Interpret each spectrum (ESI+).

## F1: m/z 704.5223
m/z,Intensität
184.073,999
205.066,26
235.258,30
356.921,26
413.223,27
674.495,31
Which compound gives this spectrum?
Level 3: PC 30:1 | C38H74NO8P | [M+H]+. Eluted at 8.2 min. Collision energy 30.
Peak assignments: 184.073 C5H15NO4P+

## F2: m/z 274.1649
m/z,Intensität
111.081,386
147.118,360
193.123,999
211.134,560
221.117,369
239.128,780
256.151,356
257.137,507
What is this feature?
Likely formula C13H20O5 ([M+NH4]+, ion C13H24NO5+). Eluted at 8.2 min. Collision energy 30.
Peak assignments: 257.137 C13H21O5+ (NH3 lost) | 239.128 C13H19O4+ (H2O + NH3 lost) | 221.117 C13H17O3+ (2 H2O + NH3 lost) | 193.123 C12H17O2+ (CH7NO3 lost) | 111.081 C7H11O+

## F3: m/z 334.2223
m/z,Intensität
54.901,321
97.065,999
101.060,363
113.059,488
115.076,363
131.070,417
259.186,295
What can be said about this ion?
Composition C16H32NO6+; not identified further. Eluted at 8.3 min. Collision energy 30.
Peak assignments: 131.070 C6H11O3+ | 115.076 C6H11O2+ | 113.059 C6H9O2+ | 101.060 C5H9O2+ | 97.065 C6H9O+

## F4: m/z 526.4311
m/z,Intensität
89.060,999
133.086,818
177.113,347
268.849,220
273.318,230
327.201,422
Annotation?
Likely formula C27H56O8 ([M+NH4]+, ion C27H60NO8+). Class: Organooxygen compounds. Eluted at 8.3 min. Collision energy 30.
Peak assignments: 327.201 C14H31O8+
Candidates for C27H56O8 [M+NH4]+, with the chance of each: CCCCCCCCCCCCCOCCOCCOCCOCCOCCOCCOCCO: 0.19 | CCCCCCCCCCCC(C)OCCOCCOCCOCCOCCOCCOCCO (in silico): 0.10 | not listed: 0.71

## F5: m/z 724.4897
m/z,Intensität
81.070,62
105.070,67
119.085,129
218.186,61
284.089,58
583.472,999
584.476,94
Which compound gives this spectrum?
phosphatidylethanolamine; PE 35:5; C40H70NO8P; [M+H]+. Eluted at 8.3 min. Collision energy 30.
Peak assignments: 583.472 C38H63O4+ | 284.089 C9H19NO7P+ | 119.085 C9H11+ | 105.070 C8H9+ | 81.070 C6H9+

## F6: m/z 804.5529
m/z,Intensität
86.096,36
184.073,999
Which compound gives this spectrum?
Lipid PC 38:7 (C46H78NO8P, [M+H]+); chains and positions are not fixed. Eluted at 8.3 min. Collision energy 30.
Peak assignments: 184.073 C5H15NO4P+

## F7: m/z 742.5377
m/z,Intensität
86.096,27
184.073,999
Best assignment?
Likely formula C41H76NO8P ([M+H]+, ion C41H77NO8P+). Class: Glycerophospholipids. Eluted at 8.3 min. Collision energy 30.
Peak assignments: 184.073 C5H15NO4P+

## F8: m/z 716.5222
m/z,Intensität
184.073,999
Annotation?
Composition C39H75NO8P+; not identified further. Class: Glycerophospholipids. Eluted at 8.3 min. Collision energy 30.
Peak assignments: 184.073 C5H15NO4P+

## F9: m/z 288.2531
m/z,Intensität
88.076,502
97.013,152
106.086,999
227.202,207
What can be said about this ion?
Lauryl diethanolamide, CCCCCCCCCCCC(=O)N(CCO)CCO or a close isomer (C16H33NO3, [M+H]+). Class: Fatty Acyls. Eluted at 8.3 min. Collision energy 30.
Peak assignments: 106.086 C4H12NO2+ | 88.076 C4H10NO+
Candidates for C16H33NO3 [M+H]+, with the chance of each: Lauryl diethanolamide, CCCCCCCCCCCC(=O)N(CCO)CCO: 0.16 | not listed: 0.84

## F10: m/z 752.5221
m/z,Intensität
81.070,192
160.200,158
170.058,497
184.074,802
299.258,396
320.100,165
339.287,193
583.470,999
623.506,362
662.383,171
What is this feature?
[M+H]+ of PC 34:5, C42H74NO8P (rule-based lipid annotation). Eluted at 8.3 min. Collision energy 30.
Peak assignments: 299.258 C18H35O3+ | 184.074 C5H15NO4P+ | 81.070 C6H9+

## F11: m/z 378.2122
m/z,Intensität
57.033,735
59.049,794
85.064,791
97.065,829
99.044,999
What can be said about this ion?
Composition C17H32NO8+; not identified further. Eluted at 8.3 min. Collision energy 30.
Peak assignments: 99.044 C5H7O2+ | 97.065 C6H9O+ | 85.064 C5H9O+ | 59.049 C3H7O+ | 57.033 C3H5O+

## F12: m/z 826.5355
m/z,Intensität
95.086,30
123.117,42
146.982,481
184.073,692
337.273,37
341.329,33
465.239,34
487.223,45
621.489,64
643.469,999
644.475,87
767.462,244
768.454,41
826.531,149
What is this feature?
Likely formula C46H78NO8P ([M+Na]+, ion C46H78NNaO8P+). Class: Glycerophospholipids. Eluted at 8.3 min. Collision energy 30.
Peak assignments: 826.531 precursor | 768.454 C42H68NNaO8P+ (C4H10 lost) | 767.462 C43H69NaO8P+ (C3H9N lost) | 487.223 C27H36O6P+ | 146.982 C2H5NaO4P+ | 123.117 C9H15+

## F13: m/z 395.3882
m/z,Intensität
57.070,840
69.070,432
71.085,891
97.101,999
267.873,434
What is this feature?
Composition C26H51O2+; not identified further. Eluted at 8.3 min. Collision energy 30.
Peak assignments: 97.101 C7H13+ | 71.085 C5H11+ | 69.070 C5H9+ | 57.070 C4H9+

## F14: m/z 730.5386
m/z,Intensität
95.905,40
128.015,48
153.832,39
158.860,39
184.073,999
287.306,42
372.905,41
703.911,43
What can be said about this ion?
Fragments are those of a phosphatidylcholine. Mass fits PC 32:2, C40H76NO8P, as [M+H]+. Eluted at 8.3 min. Collision energy 30.
Peak assignments: 184.073 C5H15NO4P+

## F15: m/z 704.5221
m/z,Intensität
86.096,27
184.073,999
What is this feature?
Likely formula C38H74NO8P ([M+H]+, ion C38H75NO8P+). Class: Glycerophospholipids. Eluted at 8.3 min. Collision energy 30.
Peak assignments: 184.073 C5H15NO4P+

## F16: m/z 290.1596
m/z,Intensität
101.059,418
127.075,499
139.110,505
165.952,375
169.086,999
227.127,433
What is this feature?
Composition C13H24NO6+; not identified further. Eluted at 8.3 min. Collision energy 30.
Peak assignments: 227.127 C12H19O4+ (CH5NO2 lost) | 169.086 C9H13O3+ | 127.075 C7H11O2+ | 101.059 C5H9O2+

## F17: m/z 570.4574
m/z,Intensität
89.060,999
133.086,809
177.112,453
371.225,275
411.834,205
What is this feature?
Likely formula C29H60O9 ([M+NH4]+, ion C29H64NO9+). Class: Organooxygen compounds. Eluted at 8.3 min. Collision energy 30.
Peak assignments: 177.112 C8H17O4+ | 133.086 C6H13O3+ | 89.060 C4H9O2+
Candidates for C29H60O9 [M+NH4]+, with the chance of each: CCCCCCCCCCCC(C)OCCOCCOCCOCCOCCOCCOCCOCCO: 0.26 | CCCCCCCCCCCCCOCCOCCOCCOCCOCCOCCOCCOCCO: 0.14 | CCCCCCCCCCC(CC)OCCOCCOCCOCCOCCOCCOCCOCCO (in silico): 0.04 | CCCCCCC(CCCCCC)OCCOCCOCCOCCOCCOCCOCCOCCO (in silico): 0.03 | not listed: 0.53

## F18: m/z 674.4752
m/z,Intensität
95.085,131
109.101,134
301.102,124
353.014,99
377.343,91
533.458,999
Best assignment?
Lipid: PE 31:2 (C36H68NO8P, [M+H]+). Eluted at 8.3 min. Collision energy 30.
Peak assignments: 109.101 C8H13+ | 95.085 C7H11+

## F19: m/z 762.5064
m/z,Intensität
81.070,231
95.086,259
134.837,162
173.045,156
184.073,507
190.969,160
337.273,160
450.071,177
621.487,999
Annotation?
Composition C43H73NO8P+; not identified further. Class: Glycerophospholipids. Eluted at 8.4 min. Collision energy 30.
Peak assignments: 621.487 C41H65O4+ | 337.273 C21H37O3+ | 184.073 C5H15NO4P+ | 173.045 C7H9O5+ | 95.086 C7H11+ | 81.070 C6H9+

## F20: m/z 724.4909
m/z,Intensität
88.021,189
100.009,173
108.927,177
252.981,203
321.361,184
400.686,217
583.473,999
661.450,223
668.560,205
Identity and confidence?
Fragments are those of a phosphatidylethanolamine. Mass fits PE 35:5, C40H70NO8P, as [M+H]+. Eluted at 8.4 min. Collision energy 30.

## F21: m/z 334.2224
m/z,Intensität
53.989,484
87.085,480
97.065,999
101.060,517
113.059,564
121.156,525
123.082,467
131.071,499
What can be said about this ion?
Composition C16H32NO6+; not identified further. Eluted at 8.4 min. Collision energy 30.
Peak assignments: 131.071 C6H11O3+ | 113.059 C6H9O2+ | 101.060 C5H9O2+ | 97.065 C6H9O+

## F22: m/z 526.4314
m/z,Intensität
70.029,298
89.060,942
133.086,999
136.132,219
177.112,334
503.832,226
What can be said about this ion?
Composition C27H60NO8+; not identified further. Class: Organooxygen compounds. Eluted at 8.4 min. Collision energy 30.

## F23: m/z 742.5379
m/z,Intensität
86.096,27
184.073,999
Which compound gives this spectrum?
Likely formula C41H76NO8P ([M+H]+, ion C41H77NO8P+). Class: Glycerophospholipids. Eluted at 8.4 min. Collision energy 30.
Peak assignments: 184.073 C5H15NO4P+

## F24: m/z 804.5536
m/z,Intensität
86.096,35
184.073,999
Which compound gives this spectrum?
Lipid PC 38:7 (C46H78NO8P, [M+H]+); chains and positions are not fixed. Eluted at 8.4 min. Collision energy 30.
Peak assignments: 184.073 C5H15NO4P+

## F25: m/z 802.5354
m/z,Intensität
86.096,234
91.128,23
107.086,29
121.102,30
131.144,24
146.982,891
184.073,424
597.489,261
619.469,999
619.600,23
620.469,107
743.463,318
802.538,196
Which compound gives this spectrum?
Likely formula C44H78NO8P ([M+Na]+, ion C44H78NNaO8P+). Class: Glycerophospholipids. Eluted at 8.4 min. Collision energy 30.
Peak assignments: 802.538 precursor | 743.463 C41H69NaO8P+ (C3H9N lost) | 597.489 C42H63NO+• | 146.982 C2H5NaO4P+ | 86.096 C5H12N+

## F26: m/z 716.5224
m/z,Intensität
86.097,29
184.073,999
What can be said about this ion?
Composition C39H75NO8P+; not identified further. Class: Glycerophospholipids. Eluted at 8.4 min. Collision energy 30.
Peak assignments: 184.073 C5H15NO4P+

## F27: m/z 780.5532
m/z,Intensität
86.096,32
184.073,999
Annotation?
Likely formula C44H78NO8P ([M+H]+, ion C44H79NO8P+). Class: Glycerophospholipids. Eluted at 8.4 min. Collision energy 30.
Peak assignments: 184.073 C5H15NO4P+

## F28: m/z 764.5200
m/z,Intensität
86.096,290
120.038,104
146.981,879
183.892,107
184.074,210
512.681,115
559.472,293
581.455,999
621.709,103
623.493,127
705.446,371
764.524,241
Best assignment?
Composition C41H76NNaO8P+; not identified further. Class: Glycerophospholipids. Eluted at 8.4 min. Collision energy 30.
Peak assignments: 764.524 precursor | 705.446 C38H67NaO8P+ (C3H9N lost) | 581.455 C38H61O4+ | 559.472 C36H63O4+ | 146.981 C2H5NaO4P+ | 86.096 C5H12N+

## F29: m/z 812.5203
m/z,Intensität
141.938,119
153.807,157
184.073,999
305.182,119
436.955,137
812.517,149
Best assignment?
Composition C45H76NNaO8P+; not identified further. Class: Glycerophospholipids. This ion alone may not settle the call. Eluted at 8.4 min. Collision energy 30.

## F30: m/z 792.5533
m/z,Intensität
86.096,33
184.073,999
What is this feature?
Best ion formula, uncertain: C45H79NO8P+. Eluted at 8.5 min. Collision energy 30.
Peak assignments: 184.073 C5H15NO4P+

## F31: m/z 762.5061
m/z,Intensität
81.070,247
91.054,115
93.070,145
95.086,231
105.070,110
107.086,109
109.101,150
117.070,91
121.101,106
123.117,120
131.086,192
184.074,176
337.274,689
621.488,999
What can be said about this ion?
Composition C43H73NO8P+; not identified further. Class: Glycerophospholipids. Eluted at 8.5 min. Collision energy 30.
Peak assignments: 621.488 C41H65O4+ | 337.274 C21H37O3+ | 184.074 C5H15NO4P+ | 131.086 C10H11+ | 123.117 C9H15+ | 121.101 C9H13+ | 117.070 C9H9+ | 109.101 C8H13+ | 107.086 C8H11+ | 105.070 C8H9+ | 95.086 C7H11+ | 93.070 C7H9+ | 91.054 C7H7+ | 81.070 C6H9+

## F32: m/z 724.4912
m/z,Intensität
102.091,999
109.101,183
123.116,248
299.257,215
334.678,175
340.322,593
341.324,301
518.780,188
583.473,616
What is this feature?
Level 3: PE 35:5 | C40H70NO8P | [M+H]+. Eluted at 8.5 min. Collision energy 30.
Peak assignments: 299.257 C18H35O3+ | 123.116 C9H15+ | 109.101 C8H13+ | 102.091 C5H12NO+

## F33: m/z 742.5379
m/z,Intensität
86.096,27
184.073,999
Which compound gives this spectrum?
Likely formula C41H76NO8P ([M+H]+, ion C41H77NO8P+). Class: Glycerophospholipids. Eluted at 8.5 min. Collision energy 30.
Peak assignments: 184.073 C5H15NO4P+

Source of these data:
Acquired on: Thermo Orbitrap ID-X Tribrid
Study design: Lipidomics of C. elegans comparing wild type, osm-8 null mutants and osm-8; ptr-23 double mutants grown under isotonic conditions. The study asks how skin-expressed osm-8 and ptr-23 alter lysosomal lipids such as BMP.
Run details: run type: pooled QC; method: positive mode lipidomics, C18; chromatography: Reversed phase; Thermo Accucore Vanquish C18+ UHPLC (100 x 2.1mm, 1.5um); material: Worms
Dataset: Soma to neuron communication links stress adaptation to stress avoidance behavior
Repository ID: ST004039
